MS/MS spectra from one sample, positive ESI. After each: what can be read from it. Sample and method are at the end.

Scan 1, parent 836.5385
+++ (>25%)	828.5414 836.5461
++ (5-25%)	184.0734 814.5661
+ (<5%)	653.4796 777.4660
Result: Not annotated. Retention time: 3.8 min.

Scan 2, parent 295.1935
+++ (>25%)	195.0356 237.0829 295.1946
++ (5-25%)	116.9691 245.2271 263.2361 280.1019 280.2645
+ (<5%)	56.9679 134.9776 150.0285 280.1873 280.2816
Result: Not annotated. Retention time: 2.3 min.

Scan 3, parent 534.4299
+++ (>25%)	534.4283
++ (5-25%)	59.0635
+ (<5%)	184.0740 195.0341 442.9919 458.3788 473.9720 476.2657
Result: Unknown. Retention time: 2.4 min.

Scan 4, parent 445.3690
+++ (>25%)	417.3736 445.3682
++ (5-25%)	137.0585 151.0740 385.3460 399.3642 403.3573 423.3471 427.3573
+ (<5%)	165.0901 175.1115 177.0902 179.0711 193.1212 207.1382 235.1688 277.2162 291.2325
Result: Composition C29H49O3+; not identified further. Retention time: 4.9 min.
Annotated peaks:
  175.1115: C12H15O+
  177.0902: C11H13O2+
  179.0711: C10H11O3+
  207.1382: C13H19O2+
  235.1688: C15H23O2+
  277.2162: C18H29O2+
  291.2325: C19H31O2+
  385.3460: C27H45O+ (C2H4O2 lost)
  399.3642: C28H47O+ (CH2O2 lost)
  403.3573: C27H47O2+ (C2H2O lost)
  417.3736: C28H49O2+ (CO lost)
  427.3573: C29H47O2+ (H2O lost)
  445.3682: C29H49O3+ (precursor)

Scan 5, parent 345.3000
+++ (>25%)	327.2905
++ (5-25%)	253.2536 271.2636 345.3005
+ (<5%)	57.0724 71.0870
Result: Composition C20H41O4+; not identified further. Retention time: 3.1 min.
Annotated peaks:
  253.2536: C17H33O+ (C3H8O3 lost)
  271.2636: C17H35O2+ (C3H6O2 lost)
  327.2905: C20H39O3+ (H2O lost)
  345.3005: C20H41O4+ (precursor)

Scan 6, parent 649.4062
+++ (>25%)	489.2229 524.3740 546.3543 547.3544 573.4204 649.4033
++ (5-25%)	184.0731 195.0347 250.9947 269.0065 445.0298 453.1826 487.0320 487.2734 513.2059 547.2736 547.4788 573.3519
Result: No annotation. Retention time: 2.3 min.

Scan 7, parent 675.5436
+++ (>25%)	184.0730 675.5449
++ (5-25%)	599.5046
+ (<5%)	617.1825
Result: SM 32:1;O2, C37H75N2O6P, [M+H]+; sphingomyelin by its class-specific fragments. Retention time: 5.1 min.
Annotated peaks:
  184.0730: C5H15NO4P+
  675.5449: C37H76N2O6P+ (precursor)

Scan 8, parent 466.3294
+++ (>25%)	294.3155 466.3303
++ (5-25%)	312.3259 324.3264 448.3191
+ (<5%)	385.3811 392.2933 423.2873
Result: Likely formula C23H48NO6P ([M+H]+, ion C23H49NO6P+). Likely class: Glycerophospholipids. Retention time: 2.9 min.
Annotated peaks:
  294.3155: C20H40N+
  312.3259: C20H42NO+
  324.3264: C21H42NO+
  392.2933: C20H43NO4P+ (C3H6O2 lost)
  423.2873: C21H44O6P+ (C2H5N lost)
  448.3191: C23H47NO5P+ (H2O lost)
  466.3303: C23H49NO6P+ (precursor)

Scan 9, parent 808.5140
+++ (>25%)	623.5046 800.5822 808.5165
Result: Lipid: PS 38:6 (C44H74NO10P, [M+H]+). Only the total of carbons and double bonds is known. Retention time: 5.2 min.

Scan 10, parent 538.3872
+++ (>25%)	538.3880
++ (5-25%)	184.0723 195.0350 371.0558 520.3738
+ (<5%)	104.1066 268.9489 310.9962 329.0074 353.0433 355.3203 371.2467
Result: LPC 19:0, C27H56NO7P, [M+H]+; lysophosphatidylcholine by its class-specific fragments. Retention time: 2.8 min.
Annotated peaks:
  104.1066: C5H14NO+
  184.0723: C9H12O4+•
  355.3203: C22H43O3+
  538.3880: C27H57NO7P+ (precursor)

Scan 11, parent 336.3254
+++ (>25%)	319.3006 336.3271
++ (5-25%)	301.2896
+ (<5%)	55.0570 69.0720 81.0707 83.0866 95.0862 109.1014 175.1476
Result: Composition C22H42NO+; not identified further. Retention time: 3.9 min.
Annotated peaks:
  81.0707: C6H9+
  83.0866: C6H11+
  95.0862: C7H11+
  109.1014: C8H13+
  175.1476: C13H19+
  301.2896: C22H37+ (H2O + NH3 lost)
  319.3006: C22H39O+ (NH3 lost)
  336.3271: C22H42NO+ (precursor)

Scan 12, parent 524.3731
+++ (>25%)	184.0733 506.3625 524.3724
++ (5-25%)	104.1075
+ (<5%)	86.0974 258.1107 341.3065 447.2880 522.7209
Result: Fragments are those of a lysophosphatidylcholine. Mass fits LPC 18:0, C26H54NO7P, as [M+H]+. Retention time: 2.4 min.
Annotated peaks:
  86.0974: C5H12N+
  104.1075: C5H14NO+
  184.0733: C5H15NO4P+
  258.1107: C8H21NO6P+
  341.3065: C21H41O3+
  447.2880: C23H44O6P+ (C3H11NO lost)
  506.3625: C26H53NO6P+ (H2O lost)
  524.3724: C26H55NO7P+ (precursor)

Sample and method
Species: Rattus norvegicus
Preparation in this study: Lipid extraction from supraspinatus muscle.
Health: rotator cuff tear
Setting: left shoulder
Time: 30 days after surgery
Material: supraspinatus muscle
Study: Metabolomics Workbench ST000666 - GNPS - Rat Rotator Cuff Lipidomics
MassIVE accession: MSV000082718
